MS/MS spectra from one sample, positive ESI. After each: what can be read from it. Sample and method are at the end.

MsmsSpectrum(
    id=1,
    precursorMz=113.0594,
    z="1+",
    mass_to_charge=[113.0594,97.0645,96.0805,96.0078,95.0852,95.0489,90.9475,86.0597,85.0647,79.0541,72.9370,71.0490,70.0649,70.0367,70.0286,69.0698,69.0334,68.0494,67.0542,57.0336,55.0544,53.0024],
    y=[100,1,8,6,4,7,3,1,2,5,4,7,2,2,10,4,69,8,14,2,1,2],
    assignment=["C6H9O2+ (precursor)","","","","","C6H7O+ (loss of H2O)","","","","","","C4H7O+ (loss of C2H2O)","","","","C5H9+ (loss of CO2)","C4H5O+ (loss of C2H4O)","","C5H7+ (loss of CH2O2)","","",""]
)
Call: Ion formula C6H9O2+; adduct and structure open. May be an in-source fragment. Estimated probability 1.00. It comes off at 2.3 min.

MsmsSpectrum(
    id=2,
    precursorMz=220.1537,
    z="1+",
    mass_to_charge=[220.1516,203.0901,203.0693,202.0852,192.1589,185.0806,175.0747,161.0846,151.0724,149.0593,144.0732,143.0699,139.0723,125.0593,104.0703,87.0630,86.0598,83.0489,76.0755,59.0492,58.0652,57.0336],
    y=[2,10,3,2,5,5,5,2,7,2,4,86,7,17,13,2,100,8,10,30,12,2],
    assignment=["C10H22NO4+ (precursor)","","","","C9H22NO3+ (loss of CO)","","","","","","","C7H11O3+ (loss of C3H11NO)","","C7H9O2+ (loss of C3H13NO2)","C4H10NO2+","","C4H8NO+","C5H7O+","C3H10NO+","C3H7O+","C3H8N+",""]
)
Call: Ion formula C10H22NO4+; adduct and structure open. Estimated probability 1.00. It comes off at 2.4 min.

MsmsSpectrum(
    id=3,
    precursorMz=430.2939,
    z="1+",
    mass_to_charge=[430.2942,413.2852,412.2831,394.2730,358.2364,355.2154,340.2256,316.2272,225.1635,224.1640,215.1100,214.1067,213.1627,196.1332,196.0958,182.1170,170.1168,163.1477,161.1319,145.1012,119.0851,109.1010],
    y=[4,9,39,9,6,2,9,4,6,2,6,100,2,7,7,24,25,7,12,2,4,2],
    assignment=["C26H40NO4+ (precursor)","","C26H38NO3+ (loss of H2O)","C26H36NO2+ (loss of 2 H2O)","C22H32NO3+ from *C1C=CC2CC(C)CC(C)C2C1C(=O)c1c(O)c(C(C)CC)n(C)c1O","","C22H30NO2+ (loss of C4H10O2)","C20H30NO2+","C17H21+","C13H22NO2+","","C10H16NO4+","C16H21+","C11H18NO2+","C10H14NO3+ from *C(=O)c1c(O)c(C(C)CC)n(C)c1O","C10H16NO2+","C9H16NO2+ from *c1c(O)c(C(C)CC)n(C)c1O","C12H19+","C12H17+","C11H13+","C9H11+","C8H13+"]
)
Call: Level 2: C26H39NO4 | [M+H]+ | CCC(C)c1c(O)c(C(=O)C2C3C(C)CC(C)CC3C=CC2C2(C)OC2C)c(O)n1C. It comes off at 2.4 min.

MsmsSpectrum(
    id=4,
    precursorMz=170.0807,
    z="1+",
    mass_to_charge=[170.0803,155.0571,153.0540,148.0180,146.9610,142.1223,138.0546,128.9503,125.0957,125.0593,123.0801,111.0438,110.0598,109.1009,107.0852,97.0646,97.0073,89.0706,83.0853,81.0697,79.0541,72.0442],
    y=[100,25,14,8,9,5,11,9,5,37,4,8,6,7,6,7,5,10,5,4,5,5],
    assignment=["C8H12NO3+ (precursor)","C7H9NO3+•","C8H9O3+ (loss of NH3)","","","","C7H8NO2+ (loss of CH4O)","","","C7H9O2+ (loss of CH3NO)","","C6H7O2+ (loss of C2H5NO)","C6H8NO+ (loss of C2H4O2)","","","C6H9O+ (loss of C2H3NO2)","","","C6H11+ (loss of C2HNO3)","C6H9+ (loss of C2H3NO3)","C6H7+ (loss of C2H5NO3)","C3H6NO+ (loss of C5H6O2)"]
)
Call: Ion formula C8H12NO3+; adduct and structure open. Estimated probability 1.00. It comes off at 2.4 min.

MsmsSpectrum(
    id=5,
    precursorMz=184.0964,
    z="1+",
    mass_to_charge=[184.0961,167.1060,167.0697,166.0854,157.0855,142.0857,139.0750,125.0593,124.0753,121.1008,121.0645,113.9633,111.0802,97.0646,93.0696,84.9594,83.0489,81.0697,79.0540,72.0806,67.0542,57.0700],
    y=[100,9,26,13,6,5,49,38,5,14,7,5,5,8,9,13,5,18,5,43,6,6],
    assignment=["C9H14NO3+ (precursor)","","C9H11O3+ (loss of NH3)","C9H12NO2+ (loss of H2O)","C8H13O3+ (loss of HCN)","C7H12NO2+ (loss of C2H2O)","C8H11O2+ (loss of CH3NO)","C7H9O2+ (loss of C2H5NO)","C7H10NO+ (loss of C2H4O2)","","C8H9O+ (loss of CH5NO2)","","C7H11O+ (loss of C2H3NO2)","C6H9O+ (loss of C3H5NO2)","C7H9+ (loss of C2H5NO3)","","C5H7O+","C6H9+","C6H7+","C4H10N+","C5H7+","C4H9+"]
)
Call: Ion formula C9H14NO3+; adduct and structure open. Estimated probability 1.00. It comes off at 2.4 min.

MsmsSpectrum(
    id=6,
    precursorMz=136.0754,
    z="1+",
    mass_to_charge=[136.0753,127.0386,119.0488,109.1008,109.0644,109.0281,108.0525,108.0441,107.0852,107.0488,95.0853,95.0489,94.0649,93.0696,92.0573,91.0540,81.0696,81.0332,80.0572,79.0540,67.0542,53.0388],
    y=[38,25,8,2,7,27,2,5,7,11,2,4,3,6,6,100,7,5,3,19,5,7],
    assignment=["C8H10NO+ (precursor)","","C8H7O+ (loss of NH3)","","C7H9O+ (loss of HCN)","","","C6H6NO+ (loss of C2H4)","","C7H7O+ (loss of CH3N)","","C6H7O+ (loss of C2H3N)","","C7H9+ (loss of HNCO)","","C7H7+ (loss of CH3NO)","C6H9+ (loss of C2HNO)","C5H5O+ (loss of C3H5N)","","C6H7+ (loss of C2H3NO)","C5H7+ (loss of C3H3NO)","C4H5+ (loss of C4H5NO)"]
)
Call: Ion formula C8H10NO+; adduct and structure open. Estimated probability 1.00. It comes off at 2.5 min.

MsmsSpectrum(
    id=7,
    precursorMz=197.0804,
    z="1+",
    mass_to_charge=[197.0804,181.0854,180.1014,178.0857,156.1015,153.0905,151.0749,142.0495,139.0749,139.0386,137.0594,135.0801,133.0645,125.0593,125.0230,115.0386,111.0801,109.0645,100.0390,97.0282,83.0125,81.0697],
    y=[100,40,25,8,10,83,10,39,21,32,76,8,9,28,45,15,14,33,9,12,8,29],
    assignment=["C10H13O4+ (precursor)","","","","","C9H13O2+ (loss of CO2)","C9H11O2+ (loss of CH2O2)","","C8H11O2+ (loss of C2H2O2)","C7H7O3+ (loss of C3H6O)","C8H9O2+ (loss of C2H4O2)","C9H11O+ (loss of CH2O3)","C9H9O+ (loss of CH2O2 + H2O)","C7H9O2+ (loss of C3H4O2)","C6H5O3+ (loss of C4H8O)","C5H7O3+ (loss of C5H6O)","C7H11O+ (loss of C3H2O3)","C7H9O+ (loss of C3H4O3)","","C5H5O2+","C4H3O2+","C6H9+"]
)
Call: Ion formula C10H13O4+; adduct and structure open. May be an in-source fragment. Estimated probability 0.99. It comes off at 2.5 min.

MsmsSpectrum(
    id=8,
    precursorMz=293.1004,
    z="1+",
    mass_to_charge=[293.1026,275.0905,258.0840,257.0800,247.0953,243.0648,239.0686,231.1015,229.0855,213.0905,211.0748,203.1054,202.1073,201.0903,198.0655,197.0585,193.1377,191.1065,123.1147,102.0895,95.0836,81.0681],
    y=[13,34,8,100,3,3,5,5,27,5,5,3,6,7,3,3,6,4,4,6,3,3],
    assignment=["C15H17O6+ (precursor)","C15H15O5+ (loss of H2O)","","C15H13O4+ (loss of 2 H2O)","C14H15O4+ (loss of CH2O2)","","","C14H15O3+ (loss of CH2O3)","C14H13O3+ (loss of CH2O2 + H2O)","C14H13O2+ (loss of CH4O4)","C14H11O2+ (loss of CH6O4)","C13H15O2+ (loss of C2H2O4)","","C13H13O2+ (loss of C2H4O4)","","C13H9O2+ (loss of C2H8O4)","","C12H15O2+","","","",""]
)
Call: Level 3: C15H16O6 | [M+H]+ | Altenuene or isomer | COc1cc(O)c2c(c1)C1=CC(O)C(O)CC1(C)OC2=O. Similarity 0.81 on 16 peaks. It comes off at 2.5 min.

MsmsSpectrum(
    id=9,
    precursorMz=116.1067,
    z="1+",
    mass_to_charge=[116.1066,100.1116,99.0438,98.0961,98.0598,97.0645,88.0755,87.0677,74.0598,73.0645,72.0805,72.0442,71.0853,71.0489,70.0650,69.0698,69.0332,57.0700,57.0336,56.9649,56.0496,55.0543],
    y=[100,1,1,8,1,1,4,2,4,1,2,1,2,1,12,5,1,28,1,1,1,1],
    assignment=["C6H14NO+ (precursor)","","","C6H12N+ (loss of H2O)","","","C4H10NO+ (loss of C2H4)","","C3H8NO+ (loss of C3H6)","C4H9O+ (loss of C2H5N)","C4H10N+ (loss of C2H4O)","","C5H11+ (loss of CH3NO)","C4H7O+ (loss of C2H7N)","C4H8N+ (loss of C2H6O)","C5H9+ (loss of CH5NO)","","C4H9+ (loss of C2H5NO)","","","",""]
)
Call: Ion formula C6H14NO+; adduct and structure open. May be an in-source fragment. Estimated probability 1.00. It comes off at 2.5 min.

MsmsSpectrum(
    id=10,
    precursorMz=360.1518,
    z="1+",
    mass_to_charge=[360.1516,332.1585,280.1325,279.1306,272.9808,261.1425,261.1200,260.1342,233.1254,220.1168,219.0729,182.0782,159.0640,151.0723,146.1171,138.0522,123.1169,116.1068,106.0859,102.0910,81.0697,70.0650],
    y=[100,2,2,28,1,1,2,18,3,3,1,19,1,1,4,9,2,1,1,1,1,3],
    assignment=["C16H23N3NaO5+ (precursor)","","","C12H20N2NaO4+ (loss of C4H3NO)","","","C12H18N2NaO3+ (loss of C4H5NO2)","","C11H18N2NaO2+","C9H18NO5+","C9H12N2NaO3+","C7H13NNaO3+","","C7H12NaO2+","C7H16NO2+","C5H9NNaO2+","","C6H14NO+","","","","C4H8N+"]
)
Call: Ion formula C16H23N3NaO5+; adduct and structure open. Class: Carboxylic acids and derivatives. This ion alone may not settle the call. Estimated probability 0.92. It comes off at 2.5 min.

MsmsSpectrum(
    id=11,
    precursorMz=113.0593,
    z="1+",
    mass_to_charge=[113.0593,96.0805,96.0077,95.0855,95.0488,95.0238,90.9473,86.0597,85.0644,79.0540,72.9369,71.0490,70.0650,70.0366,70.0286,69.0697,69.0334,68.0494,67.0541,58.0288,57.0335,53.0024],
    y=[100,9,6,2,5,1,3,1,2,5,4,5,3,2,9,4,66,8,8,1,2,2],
    assignment=["C6H9O2+ (precursor)","","","","C6H7O+ (loss of H2O)","","","","","","","C4H7O+ (loss of C2H2O)","","","","C5H9+ (loss of CO2)","C4H5O+ (loss of C2H4O)","","C5H7+ (loss of CH2O2)","","",""]
)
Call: Ion formula C6H9O2+; adduct and structure open. May be an in-source fragment. Estimated probability 1.00. It comes off at 2.5 min.

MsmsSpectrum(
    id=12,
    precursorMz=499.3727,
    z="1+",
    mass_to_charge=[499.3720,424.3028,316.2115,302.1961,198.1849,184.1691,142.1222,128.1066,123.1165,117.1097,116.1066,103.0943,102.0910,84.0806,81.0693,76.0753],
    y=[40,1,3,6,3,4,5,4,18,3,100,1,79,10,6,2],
    assignment=["C27H51N2O6+ (precursor)","","","C15H28NO5+","","C11H22NO+","C8H16NO+","C7H14NO+","","","C6H14NO+","","C5H12NO+","C5H10N+","C6H9+",""]
)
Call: C27H51N2O6+; most likely C27H50N2O6 as [M+H]+. No structure assigned. Estimated probability 0.97. It comes off at 2.6 min.

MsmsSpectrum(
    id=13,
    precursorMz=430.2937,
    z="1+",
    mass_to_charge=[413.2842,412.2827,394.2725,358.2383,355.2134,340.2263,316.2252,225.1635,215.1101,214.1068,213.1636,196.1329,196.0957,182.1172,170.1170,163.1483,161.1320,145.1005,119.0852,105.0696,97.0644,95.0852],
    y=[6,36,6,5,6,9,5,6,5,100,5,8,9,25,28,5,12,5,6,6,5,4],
    assignment=["","C26H38NO3+ (loss of H2O)","C26H36NO2+ (loss of 2 H2O)","","","C22H30NO2+ (loss of C4H10O2)","C20H30NO2+","C17H21+","","C10H16NO4+","C16H21+","C11H18NO2+","C10H14NO3+ from *C(=O)c1c(O)c(C(C)CC)n(C)c1O","C10H16NO2+","C9H16NO2+ from *c1c(O)c(C(C)CC)n(C)c1O","C12H19+","C12H17+","C11H13+","C9H11+","C8H9+","C6H9O+","C7H11+"]
)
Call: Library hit: C12C(C)CC(C)CC1C=CC(C1(C)OC1C)C2C(=O)c1c(O)c(C(C)CC)n(C)c1O; C26H39NO4; [M+H]+. No standard was run, so an isomer is possible. It comes off at 2.6 min.

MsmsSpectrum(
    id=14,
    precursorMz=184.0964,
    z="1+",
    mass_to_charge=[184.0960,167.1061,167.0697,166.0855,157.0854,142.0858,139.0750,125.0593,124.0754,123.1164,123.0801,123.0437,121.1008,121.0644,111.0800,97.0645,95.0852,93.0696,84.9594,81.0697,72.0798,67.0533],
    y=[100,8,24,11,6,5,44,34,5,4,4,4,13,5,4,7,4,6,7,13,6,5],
    assignment=["C9H14NO3+ (precursor)","","C9H11O3+ (loss of NH3)","C9H12NO2+ (loss of H2O)","C8H13O3+ (loss of HCN)","C7H12NO2+ (loss of C2H2O)","C8H11O2+ (loss of CH3NO)","C7H9O2+ (loss of C2H5NO)","C7H10NO+ (loss of C2H4O2)","","C8H11O+ (loss of CH3NO2)","C7H7O2+ (loss of C2H7NO)","","C8H9O+ (loss of CH5NO2)","C7H11O+ (loss of C2H3NO2)","C6H9O+ (loss of C3H5NO2)","C7H11+ (loss of C2H3NO3)","C7H9+ (loss of C2H5NO3)","","C6H9+","C4H10N+","C5H7+"]
)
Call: C9H14NO3+; most likely C9H13NO3 as [M+H]+. No structure assigned. Estimated probability 0.93. It comes off at 2.6 min.
Candidates for C9H13NO3 [M+H]+, with the chance of each: 3-Aipta, CC(=O)C1=C(O)C(C(C)C)NC1=O 20% | other 80%

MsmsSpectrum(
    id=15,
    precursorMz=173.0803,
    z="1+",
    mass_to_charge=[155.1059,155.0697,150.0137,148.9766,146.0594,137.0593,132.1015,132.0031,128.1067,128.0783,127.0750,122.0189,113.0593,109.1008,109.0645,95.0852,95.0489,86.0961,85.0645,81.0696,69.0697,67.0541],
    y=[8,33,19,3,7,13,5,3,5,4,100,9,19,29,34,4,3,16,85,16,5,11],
    assignment=["","C8H11O3+ (loss of H2O)","","","","C8H9O2+ (loss of 2 H2O)","","","","","C7H11O2+ (loss of CH2O2)","","C6H9O2+ (loss of C2H4O2)","","C7H9O+ (loss of CH2O2 + H2O)","","","","C5H9O+ (loss of C3H4O3)","C6H9+ (loss of C2H4O4)","C5H9+","C5H7+"]
)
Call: The ion is best explained as C8H13O4+. It comes off at 2.6 min.

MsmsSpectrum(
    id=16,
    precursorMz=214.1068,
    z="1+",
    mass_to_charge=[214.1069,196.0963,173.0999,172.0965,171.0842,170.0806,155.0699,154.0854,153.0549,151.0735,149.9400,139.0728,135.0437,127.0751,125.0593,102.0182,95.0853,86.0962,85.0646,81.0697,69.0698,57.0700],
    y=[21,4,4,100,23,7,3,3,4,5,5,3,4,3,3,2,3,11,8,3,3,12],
    assignment=["C10H16NO4+ (precursor)","","","C8H14NO3+ (loss of C2H2O)","","C8H12NO3+ (loss of C2H4O)","","","","","","","C8H7O2+ (loss of C2H9NO2)","","","","","C5H12N+","C5H9O+","","","C4H9+"]
)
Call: Ion formula C10H16NO4+; adduct and structure open. Estimated probability 1.00. It comes off at 2.6 min.

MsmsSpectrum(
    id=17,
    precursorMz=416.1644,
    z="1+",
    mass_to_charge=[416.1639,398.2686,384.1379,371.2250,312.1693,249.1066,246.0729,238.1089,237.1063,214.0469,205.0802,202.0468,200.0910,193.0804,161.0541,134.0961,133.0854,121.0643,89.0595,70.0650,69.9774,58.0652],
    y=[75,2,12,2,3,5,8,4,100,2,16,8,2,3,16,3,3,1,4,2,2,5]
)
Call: No confident match or formula. It comes off at 2.7 min.

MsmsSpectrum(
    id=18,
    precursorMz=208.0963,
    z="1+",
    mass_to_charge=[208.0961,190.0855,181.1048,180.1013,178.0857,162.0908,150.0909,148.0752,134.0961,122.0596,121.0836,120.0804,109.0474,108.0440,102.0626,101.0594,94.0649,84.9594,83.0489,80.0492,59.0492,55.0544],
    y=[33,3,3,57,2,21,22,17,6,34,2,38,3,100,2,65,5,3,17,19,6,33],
    assignment=["C11H14NO3+ (precursor)","","","C10H14NO2+ (loss of CO)","","C10H12NO+ (loss of CH2O2)","C9H12NO+ (loss of C2H2O2)","C9H10NO+ (loss of C2H4O2)","C9H12N+ (loss of C2H2O3)","C7H8NO+ (loss of C4H6O2)","","C8H10N+ (loss of C3H4O3)","","C6H6NO+","","C5H9O2+","C6H8N+","","C5H7O+","C5H6N+","C3H7O+","C4H7+"]
)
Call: Ion formula C11H14NO3+; adduct and structure open. Estimated probability 0.99. It comes off at 2.7 min.

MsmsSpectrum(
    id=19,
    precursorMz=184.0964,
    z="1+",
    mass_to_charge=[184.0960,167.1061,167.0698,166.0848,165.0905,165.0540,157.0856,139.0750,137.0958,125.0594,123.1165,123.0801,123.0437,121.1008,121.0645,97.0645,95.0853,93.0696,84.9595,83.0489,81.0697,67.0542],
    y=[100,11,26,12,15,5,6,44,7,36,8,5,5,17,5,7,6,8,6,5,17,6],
    assignment=["C9H14NO3+ (precursor)","","C9H11O3+ (loss of NH3)","","","","C8H13O3+ (loss of HCN)","C8H11O2+ (loss of CH3NO)","","C7H9O2+ (loss of C2H5NO)","","C8H11O+ (loss of CH3NO2)","C7H7O2+ (loss of C2H7NO)","","C8H9O+ (loss of CH5NO2)","C6H9O+ (loss of C3H5NO2)","C7H11+ (loss of C2H3NO3)","C7H9+ (loss of C2H5NO3)","","C5H7O+","C6H9+","C5H7+"]
)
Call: C9H14NO3+; most likely C9H13NO3 as [M+H]+. No structure assigned. Estimated probability 0.92. It comes off at 2.8 min.
Candidates for C9H13NO3 [M+H]+, with the chance of each: 3-Aipta, CC(=O)C1=C(O)C(C(C)C)NC1=O 20% | other 80%

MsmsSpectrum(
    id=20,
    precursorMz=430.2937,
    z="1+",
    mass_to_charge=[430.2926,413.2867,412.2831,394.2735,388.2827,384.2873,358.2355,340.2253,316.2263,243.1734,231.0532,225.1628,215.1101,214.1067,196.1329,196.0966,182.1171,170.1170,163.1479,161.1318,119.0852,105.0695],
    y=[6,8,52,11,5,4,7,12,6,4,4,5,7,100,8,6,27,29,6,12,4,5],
    assignment=["C26H40NO4+ (precursor)","","C26H38NO3+ (loss of H2O)","C26H36NO2+ (loss of 2 H2O)","C24H38NO3+ (loss of C2H2O)","C25H38NO2+ (loss of CH2O2)","C22H32NO3+ from *C1C=CC2CC(C)CC(C)C2C1C(=O)c1c(O)c(C(C)CC)n(C)c1O","C22H30NO2+ (loss of C4H10O2)","C20H30NO2+","C17H23O+","","C17H21+","","C10H16NO4+","C11H18NO2+","C10H14NO3+ from *C(=O)c1c(O)c(C(C)CC)n(C)c1O","C10H16NO2+","C9H16NO2+ from *c1c(O)c(C(C)CC)n(C)c1O","C12H19+","C12H17+","C9H11+","C8H9+"]
)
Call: [M+H]+ of C26H39NO4; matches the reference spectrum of CCC(C)c1c(O)c(C(=O)C2C3C(C)CC(C)CC3C=CC2C2(C)OC2C)c(O)n1C. Regioisomers cannot be ruled out by MS2. It comes off at 2.8 min.

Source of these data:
Sample origin: Alternaria
Instrument: Q Exactive
Run details: method: C18 reverse phase, positive ESI, Q Exactive; extract: ethyl acetate; material: fungal culture extract; time: 3 weeks
Title: Chemical and Genetic Fungal Diversity
